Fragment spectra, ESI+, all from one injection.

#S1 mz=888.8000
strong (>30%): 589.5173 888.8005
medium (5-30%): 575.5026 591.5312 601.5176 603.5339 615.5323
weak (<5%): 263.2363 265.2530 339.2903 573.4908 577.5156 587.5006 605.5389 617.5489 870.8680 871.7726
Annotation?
triacylglycerol; TG 53:3; C56H102O6; [M+NH4]+. Retention time: 10.6 min.
Annotated peaks: m/z 888.8005 precursor | m/z 871.7726 C56H103O6+ | m/z 617.5489 C40H73O4+ | m/z 615.5323 C40H71O4+ | m/z 603.5339 C39H71O4+ | m/z 601.5176 C39H69O4+ | m/z 591.5312 C38H71O4+ | m/z 589.5173 C38H69O4+ | m/z 587.5006 C38H67O4+ | m/z 577.5156 C37H69O4+ | m/z 575.5026 C37H67O4+

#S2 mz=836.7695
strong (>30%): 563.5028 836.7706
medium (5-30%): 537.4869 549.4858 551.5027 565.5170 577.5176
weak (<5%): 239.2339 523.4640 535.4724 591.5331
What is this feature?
triacylglycerol; TG 49:1; C52H98O6; [M+NH4]+. Retention time: 10.5 min.
Annotated peaks: m/z 836.7706 precursor | m/z 591.5331 C38H71O4+ | m/z 577.5176 C37H69O4+ | m/z 565.5170 C36H69O4+ | m/z 563.5028 C36H67O4+ | m/z 551.5027 C35H67O4+ | m/z 549.4858 C35H65O4+ | m/z 537.4869 C34H65O4+

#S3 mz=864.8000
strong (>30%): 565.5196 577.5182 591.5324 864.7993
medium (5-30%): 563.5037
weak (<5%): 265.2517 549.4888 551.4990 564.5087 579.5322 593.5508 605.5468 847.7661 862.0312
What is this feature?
Level 3: TG 51:1 | C54H102O6 | [M+NH4]+. Sum composition; the individual chains are not resolved. Retention time: 10.7 min.
Annotated peaks: m/z 864.7993 precursor | m/z 605.5468 C39H73O4+ | m/z 591.5324 C38H71O4+ | m/z 579.5322 C37H71O4+ | m/z 577.5182 C37H69O4+ | m/z 565.5196 C36H69O4+ | m/z 563.5037 C36H67O4+

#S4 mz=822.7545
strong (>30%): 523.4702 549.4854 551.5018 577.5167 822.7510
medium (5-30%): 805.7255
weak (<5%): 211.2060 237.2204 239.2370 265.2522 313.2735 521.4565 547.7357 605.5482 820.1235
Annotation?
triacylglycerol; TG 48:1; C51H96O6; [M+NH4]+. Only the total of carbons and double bonds is known. Retention time: 10.3 min.
Annotated peaks: m/z 822.7510 precursor | m/z 805.7255 C51H97O6+ | m/z 577.5167 C37H69O4+ | m/z 551.5018 C35H67O4+ | m/z 549.4854 C35H65O4+ | m/z 523.4702 C33H63O4+ | m/z 239.2370 C16H31O+

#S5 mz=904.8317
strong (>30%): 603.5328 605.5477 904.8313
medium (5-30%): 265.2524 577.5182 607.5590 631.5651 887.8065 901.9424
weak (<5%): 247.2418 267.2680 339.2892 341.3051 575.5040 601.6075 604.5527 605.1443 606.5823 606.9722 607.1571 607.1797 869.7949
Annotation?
Lipid: TG 54:2 (C57H106O6, [M+NH4]+). Only the total of carbons and double bonds is known. Retention time: 10.8 min.
Annotated peaks: m/z 904.8313 precursor | m/z 887.8065 C57H107O6+ | m/z 631.5651 C41H75O4+ | m/z 605.5477 C39H73O4+ | m/z 603.5328 C39H71O4+ | m/z 577.5182 C37H69O4+ | m/z 265.2524 C18H33O+

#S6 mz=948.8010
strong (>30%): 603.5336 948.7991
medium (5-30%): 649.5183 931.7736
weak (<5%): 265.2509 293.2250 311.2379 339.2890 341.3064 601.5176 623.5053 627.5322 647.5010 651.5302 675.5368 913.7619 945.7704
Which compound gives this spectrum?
[M+NH4]+ of TG 58:8, C61H102O6 (rule-based lipid annotation). Retention time: 10.3 min.
Annotated peaks: m/z 948.7991 precursor | m/z 931.7736 C61H103O6+ | m/z 651.5302 C43H71O4+ | m/z 649.5183 C43H69O4+ | m/z 647.5010 C43H67O4+ | m/z 603.5336 C39H71O4+ | m/z 601.5176 C39H69O4+ | m/z 311.2379 C22H31O+

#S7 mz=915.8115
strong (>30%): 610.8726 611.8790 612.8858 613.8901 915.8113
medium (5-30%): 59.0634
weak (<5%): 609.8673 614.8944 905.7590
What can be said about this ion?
No annotation. Retention time: 10.4 min.

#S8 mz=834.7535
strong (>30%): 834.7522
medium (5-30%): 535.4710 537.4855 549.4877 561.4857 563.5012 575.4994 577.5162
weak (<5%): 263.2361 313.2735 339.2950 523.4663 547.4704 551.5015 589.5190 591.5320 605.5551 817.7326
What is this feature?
Lipid: TG 49:2 (C52H96O6, [M+NH4]+). Sum composition; the individual chains are not resolved. Retention time: 10.3 min.
Annotated peaks: m/z 834.7522 precursor | m/z 591.5320 C38H71O4+ | m/z 589.5190 C38H69O4+ | m/z 577.5162 C37H69O4+ | m/z 575.4994 C37H67O4+ | m/z 563.5012 C36H67O4+ | m/z 561.4857 C36H65O4+ | m/z 551.5015 C35H67O4+ | m/z 549.4877 C35H65O4+ | m/z 547.4704 C35H63O4+ | m/z 537.4855 C34H65O4+ | m/z 535.4710 C34H63O4+

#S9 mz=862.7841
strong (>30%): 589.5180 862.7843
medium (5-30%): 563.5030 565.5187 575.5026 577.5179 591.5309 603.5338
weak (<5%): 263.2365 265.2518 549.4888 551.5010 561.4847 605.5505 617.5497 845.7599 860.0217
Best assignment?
triacylglycerol; TG 51:2; C54H100O6; [M+NH4]+. Retention time: 10.5 min.
Annotated peaks: m/z 862.7843 precursor | m/z 845.7599 C54H101O6+ | m/z 603.5338 C39H71O4+ | m/z 591.5309 C38H71O4+ | m/z 589.5180 C38H69O4+ | m/z 577.5179 C37H69O4+ | m/z 575.5026 C37H67O4+ | m/z 565.5187 C36H69O4+ | m/z 563.5030 C36H67O4+ | m/z 561.4847 C36H65O4+

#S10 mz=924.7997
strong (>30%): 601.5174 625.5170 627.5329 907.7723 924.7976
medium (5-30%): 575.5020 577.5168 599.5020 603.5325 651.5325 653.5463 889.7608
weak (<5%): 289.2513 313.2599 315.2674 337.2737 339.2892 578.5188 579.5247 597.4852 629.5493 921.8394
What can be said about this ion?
Level 3: TG 56:6 | C59H102O6 | [M+NH4]+. Only the total of carbons and double bonds is known. Retention time: 10.3 min.
Annotated peaks: m/z 924.7976 precursor | m/z 907.7723 C59H103O6+ | m/z 889.7608 C59H101O5+ | m/z 653.5463 C43H73O4+ | m/z 651.5325 C43H71O4+ | m/z 629.5493 C41H73O4+ | m/z 627.5329 C41H71O4+ | m/z 625.5170 C41H69O4+ | m/z 603.5325 C39H71O4+ | m/z 601.5174 C39H69O4+ | m/z 599.5020 C39H67O4+ | m/z 577.5168 C37H69O4+ | m/z 575.5020 C37H67O4+ | m/z 339.2892 C21H39O3+ | m/z 315.2674 C22H35O+ | m/z 289.2513 C20H33O+

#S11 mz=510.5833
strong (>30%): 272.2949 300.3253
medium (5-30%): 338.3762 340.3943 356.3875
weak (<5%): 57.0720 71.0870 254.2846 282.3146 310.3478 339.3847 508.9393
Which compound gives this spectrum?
Unknown. Retention time: 10.5 min.

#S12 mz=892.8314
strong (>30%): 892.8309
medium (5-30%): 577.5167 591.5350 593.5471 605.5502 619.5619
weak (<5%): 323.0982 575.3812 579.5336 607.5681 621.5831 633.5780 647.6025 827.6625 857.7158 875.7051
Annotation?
triacylglycerol; TG 53:1; C56H106O6; [M+NH4]+. Retention time: 10.9 min.
Annotated peaks: m/z 892.8309 precursor | m/z 621.5831 C40H77O4+ | m/z 619.5619 C40H75O4+ | m/z 607.5681 C39H75O4+ | m/z 605.5502 C39H73O4+ | m/z 593.5471 C38H73O4+ | m/z 591.5350 C38H71O4+ | m/z 579.5336 C37H71O4+ | m/z 577.5167 C37H69O4+

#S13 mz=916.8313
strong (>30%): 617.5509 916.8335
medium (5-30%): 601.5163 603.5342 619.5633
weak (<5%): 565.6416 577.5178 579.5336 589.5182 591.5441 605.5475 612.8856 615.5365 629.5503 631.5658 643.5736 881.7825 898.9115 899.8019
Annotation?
Level 3: TG 55:3 | C58H106O6 | [M+NH4]+. Only the total of carbons and double bonds is known. Retention time: 10.8 min.
Annotated peaks: m/z 916.8335 precursor | m/z 899.8019 C58H107O6+ | m/z 619.5633 C40H75O4+ | m/z 617.5509 C40H73O4+ | m/z 615.5365 C40H71O4+ | m/z 605.5475 C39H73O4+ | m/z 603.5342 C39H71O4+ | m/z 601.5163 C39H69O4+

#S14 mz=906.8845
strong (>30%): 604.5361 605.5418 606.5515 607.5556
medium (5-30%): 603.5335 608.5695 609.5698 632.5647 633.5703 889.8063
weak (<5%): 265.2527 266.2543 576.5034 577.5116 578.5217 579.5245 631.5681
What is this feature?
No annotation. Retention time: 10.9 min.

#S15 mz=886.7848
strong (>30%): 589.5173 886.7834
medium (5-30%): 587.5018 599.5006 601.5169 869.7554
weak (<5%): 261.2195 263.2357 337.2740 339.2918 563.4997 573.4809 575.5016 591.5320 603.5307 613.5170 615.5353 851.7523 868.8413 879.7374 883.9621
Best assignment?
Lipid: TG 53:4 (C56H100O6, [M+NH4]+). Sum composition; the individual chains are not resolved. Retention time: 10.4 min.
Annotated peaks: m/z 886.7834 precursor | m/z 869.7554 C56H101O6+ | m/z 851.7523 C56H99O5+ | m/z 615.5353 C40H71O4+ | m/z 613.5170 C40H69O4+ | m/z 603.5307 C39H71O4+ | m/z 601.5169 C39H69O4+ | m/z 599.5006 C39H67O4+ | m/z 591.5320 C38H71O4+ | m/z 589.5173 C38H69O4+ | m/z 587.5018 C38H67O4+ | m/z 575.5016 C37H67O4+

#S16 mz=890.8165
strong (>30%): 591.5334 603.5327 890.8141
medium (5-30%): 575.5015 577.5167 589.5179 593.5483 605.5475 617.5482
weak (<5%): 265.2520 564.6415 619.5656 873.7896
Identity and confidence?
[M+NH4]+ of TG 53:2, C56H104O6 (rule-based lipid annotation). Only the total of carbons and double bonds is known. Retention time: 10.7 min.
Annotated peaks: m/z 890.8141 precursor | m/z 873.7896 C56H105O6+ | m/z 617.5482 C40H73O4+ | m/z 605.5475 C39H73O4+ | m/z 603.5327 C39H71O4+ | m/z 593.5483 C38H73O4+ | m/z 591.5334 C38H71O4+ | m/z 589.5179 C38H69O4+ | m/z 577.5167 C37H69O4+ | m/z 575.5015 C37H67O4+

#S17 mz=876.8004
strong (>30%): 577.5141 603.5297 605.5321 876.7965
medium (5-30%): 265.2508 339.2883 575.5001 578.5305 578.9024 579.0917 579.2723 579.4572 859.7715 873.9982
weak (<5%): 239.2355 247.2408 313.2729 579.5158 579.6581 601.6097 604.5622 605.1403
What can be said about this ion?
Level 3: TG 52:2 | C55H102O6 | [M+NH4]+. Retention time: 10.6 min.
Annotated peaks: m/z 876.7965 precursor | m/z 859.7715 C55H103O6+ | m/z 575.5001 C37H67O4+ | m/z 339.2883 C21H39O3+ | m/z 265.2508 C18H33O+

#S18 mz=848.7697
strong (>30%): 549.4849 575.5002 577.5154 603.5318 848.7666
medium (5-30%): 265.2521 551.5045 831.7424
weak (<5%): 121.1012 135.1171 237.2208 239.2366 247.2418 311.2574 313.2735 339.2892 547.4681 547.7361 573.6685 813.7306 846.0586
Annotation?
triacylglycerol; TG 50:2; C53H98O6; [M+NH4]+. Retention time: 10.3 min.
Annotated peaks: m/z 848.7666 precursor | m/z 831.7424 C53H99O6+ | m/z 603.5318 C39H71O4+ | m/z 577.5154 C37H69O4+ | m/z 575.5002 C37H67O4+ | m/z 551.5045 C35H67O4+ | m/z 549.4849 C35H65O4+ | m/z 265.2521 C18H33O+

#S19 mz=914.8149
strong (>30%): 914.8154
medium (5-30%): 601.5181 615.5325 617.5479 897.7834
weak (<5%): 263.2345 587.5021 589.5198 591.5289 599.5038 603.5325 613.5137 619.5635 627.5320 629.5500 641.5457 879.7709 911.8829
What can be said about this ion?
triacylglycerol; TG 55:4; C58H104O6; [M+NH4]+. Sum composition; the individual chains are not resolved. Retention time: 10.6 min.
Annotated peaks: m/z 914.8154 precursor | m/z 627.5320 C41H71O4+ | m/z 617.5479 C40H73O4+ | m/z 615.5325 C40H71O4+ | m/z 603.5325 C39H71O4+ | m/z 601.5181 C39H69O4+ | m/z 599.5038 C39H67O4+ | m/z 589.5198 C38H69O4+

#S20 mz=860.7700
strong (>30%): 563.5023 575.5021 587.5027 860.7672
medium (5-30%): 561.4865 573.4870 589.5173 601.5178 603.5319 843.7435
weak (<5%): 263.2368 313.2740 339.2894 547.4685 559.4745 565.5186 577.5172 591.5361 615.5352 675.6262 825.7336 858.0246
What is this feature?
Level 3: TG 51:3 | C54H98O6 | [M+NH4]+. Retention time: 10.3 min.
Annotated peaks: m/z 860.7672 precursor | m/z 843.7435 C54H99O6+ | m/z 603.5319 C39H71O4+ | m/z 601.5178 C39H69O4+ | m/z 589.5173 C38H69O4+ | m/z 587.5027 C38H67O4+ | m/z 577.5172 C37H69O4+ | m/z 575.5021 C37H67O4+ | m/z 573.4870 C37H65O4+ | m/z 565.5186 C36H69O4+ | m/z 563.5023 C36H67O4+ | m/z 561.4865 C36H65O4+

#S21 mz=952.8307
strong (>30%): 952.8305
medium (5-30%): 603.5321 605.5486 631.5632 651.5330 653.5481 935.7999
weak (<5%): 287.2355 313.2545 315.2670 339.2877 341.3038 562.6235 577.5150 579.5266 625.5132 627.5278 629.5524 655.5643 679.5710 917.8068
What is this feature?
[M+NH4]+ of TG 58:6, C61H106O6 (rule-based lipid annotation). Only the total of carbons and double bonds is known. Retention time: 10.6 min.
Annotated peaks: m/z 952.8305 precursor | m/z 935.7999 C61H107O6+ | m/z 655.5643 C43H75O4+ | m/z 653.5481 C43H73O4+ | m/z 651.5330 C43H71O4+ | m/z 631.5632 C41H75O4+ | m/z 629.5524 C41H73O4+ | m/z 605.5486 C39H73O4+ | m/z 603.5321 C39H71O4+ | m/z 577.5150 C37H69O4+ | m/z 341.3038 C21H41O3+ | m/z 339.2877 C21H39O3+ | m/z 315.2670 C22H35O+ | m/z 287.2355 C20H31O+

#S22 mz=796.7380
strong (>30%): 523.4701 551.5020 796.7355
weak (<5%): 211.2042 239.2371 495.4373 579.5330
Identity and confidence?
Lipid: TG 46:0 (C49H94O6, [M+NH4]+). Retention time: 10.3 min.
Annotated peaks: m/z 796.7355 precursor | m/z 551.5020 C35H67O4+ | m/z 523.4701 C33H63O4+

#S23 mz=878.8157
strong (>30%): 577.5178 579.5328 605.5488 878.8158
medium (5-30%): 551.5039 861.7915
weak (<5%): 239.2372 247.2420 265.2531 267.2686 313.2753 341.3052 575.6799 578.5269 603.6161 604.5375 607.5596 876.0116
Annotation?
[M+NH4]+ of TG 52:1, C55H104O6 (rule-based lipid annotation). Only the total of carbons and double bonds is known. Retention time: 10.8 min.
Annotated peaks: m/z 878.8158 precursor | m/z 861.7915 C55H105O6+ | m/z 605.5488 C39H73O4+ | m/z 579.5328 C37H71O4+ | m/z 577.5178 C37H69O4+ | m/z 551.5039 C35H67O4+ | m/z 265.2531 C18H33O+

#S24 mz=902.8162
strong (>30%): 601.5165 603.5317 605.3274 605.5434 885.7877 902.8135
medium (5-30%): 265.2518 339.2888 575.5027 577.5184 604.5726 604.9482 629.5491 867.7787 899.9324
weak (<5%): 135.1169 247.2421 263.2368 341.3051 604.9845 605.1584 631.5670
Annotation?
Level 3: TG 54:3 | C57H104O6 | [M+NH4]+. Retention time: 10.6 min.
Annotated peaks: m/z 902.8135 precursor | m/z 885.7877 C57H105O6+ | m/z 867.7787 C57H103O5+ | m/z 629.5491 C41H73O4+ | m/z 603.5317 C39H71O4+ | m/z 601.5165 C39H69O4+ | m/z 577.5184 C37H69O4+ | m/z 575.5027 C37H67O4+ | m/z 339.2888 C21H39O3+ | m/z 265.2518 C18H33O+

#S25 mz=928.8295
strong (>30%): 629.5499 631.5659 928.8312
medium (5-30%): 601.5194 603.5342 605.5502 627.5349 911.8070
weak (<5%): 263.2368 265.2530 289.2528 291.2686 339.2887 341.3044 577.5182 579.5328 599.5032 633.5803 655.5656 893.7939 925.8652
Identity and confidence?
Lipid: TG 56:4 (C59H106O6, [M+NH4]+). Only the total of carbons and double bonds is known. Retention time: 10.7 min.
Annotated peaks: m/z 928.8312 precursor | m/z 911.8070 C59H107O6+ | m/z 893.7939 C59H105O5+ | m/z 655.5656 C43H75O4+ | m/z 631.5659 C41H75O4+ | m/z 629.5499 C41H73O4+ | m/z 627.5349 C41H71O4+ | m/z 605.5502 C39H73O4+ | m/z 603.5342 C39H71O4+ | m/z 601.5194 C39H69O4+ | m/z 599.5032 C39H67O4+ | m/z 577.5182 C37H69O4+

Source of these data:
Species: Mus musculus
Treatment: high-fat diet
Material: dorsal root ganglia
Strain: C57BL/6
Time: 24 weeks of age
Dataset: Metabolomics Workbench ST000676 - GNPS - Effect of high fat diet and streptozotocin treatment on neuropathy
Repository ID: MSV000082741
